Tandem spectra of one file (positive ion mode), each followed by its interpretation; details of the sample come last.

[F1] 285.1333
peaks = [(193.1226,1.00,"C12H17O2+ (C2H4O4 lost)"),(225.1127,0.96,"C12H17O4+ (C2H4O2 lost)"),(253.1074,0.94,"C13H17O5+ (CH4O lost)"),(179.0704,0.70,"C10H11O3+"),(193.0863,0.66,"C11H13O3+ (C3H8O3 lost)"),(167.0705,0.51,"C9H11O3+"),(252.9723,0.50),(221.0810,0.43,"C12H13O4+ (C2H8O2 lost)"),(98.0727,0.41),(165.0913,0.34,"C10H13O2+"),(235.1331,0.33),(224.9773,0.32),(207.1383,0.31,"C13H19O2+ (CH2O4 lost)"),(207.1017,0.29,"C12H15O3+ (C2H6O3 lost)")]
Result: C14H21O6+; most likely C14H20O6 as [M+H]+. No structure assigned. Retention 16.7 min.

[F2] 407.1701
peaks = [(407.1692,1.00,"C21H27O8+ (precursor)"),(329.1390,0.57,"C19H21O5+ (C2H6O3 lost)"),(375.1436,0.56,"C20H23O7+ (CH4O lost)"),(357.1700,0.42),(347.1486,0.42,"C19H23O6+ (C2H4O2 lost)"),(375.1792,0.42),(315.1588,0.42,"C19H23O4+ (C2H4O4 lost)"),(389.1957,0.41),(287.1286,0.41,"C17H19O4+"),(389.1608,0.38,"C21H25O7+ (H2O lost)"),(297.1129,0.38,"C18H17O4+"),(283.1332,0.37,"C18H19O3+"),(269.1176,0.36,"C17H17O3+"),(329.1740,0.36)]
Result: C21H27O8+; most likely C21H26O8 as [M+H]+. No structure assigned. Retention 16.8 min.

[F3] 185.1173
peaks = [(153.0912,1.00,"C9H13O2+ (CH4O lost)"),(111.0442,0.79,"C6H7O2+ (C4H10O lost)"),(171.1211,0.22),(125.1155,0.20),(125.0963,0.15,"C8H13O+ (C2H4O2 lost)"),(107.0856,0.14,"C8H11+ (C2H6O3 lost)"),(167.1069,0.09,"C10H15O2+ (H2O lost)"),(69.0700,0.08,"C5H9+"),(153.1275,0.07),(57.0338,0.06,"C3H5O+"),(185.1175,0.06,"C10H17O3+ (precursor)"),(167.1432,0.06),(83.0856,0.06,"C6H11+"),(124.1123,0.05)]
Result: C10H17O3+; most likely C10H16O3 as [M+H]+. No structure assigned. Retention 16.8 min.

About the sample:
Source given for the study: environmental samples
Study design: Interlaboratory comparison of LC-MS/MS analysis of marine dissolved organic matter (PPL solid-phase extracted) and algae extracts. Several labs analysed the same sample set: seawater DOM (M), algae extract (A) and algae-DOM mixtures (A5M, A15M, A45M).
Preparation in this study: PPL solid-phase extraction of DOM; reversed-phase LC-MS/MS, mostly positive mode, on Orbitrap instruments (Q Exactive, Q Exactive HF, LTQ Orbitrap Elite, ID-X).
Extract: PPL solid-phase extraction
Method: laboratory 24
Material: algae extract 45% in marine DOM
Dataset: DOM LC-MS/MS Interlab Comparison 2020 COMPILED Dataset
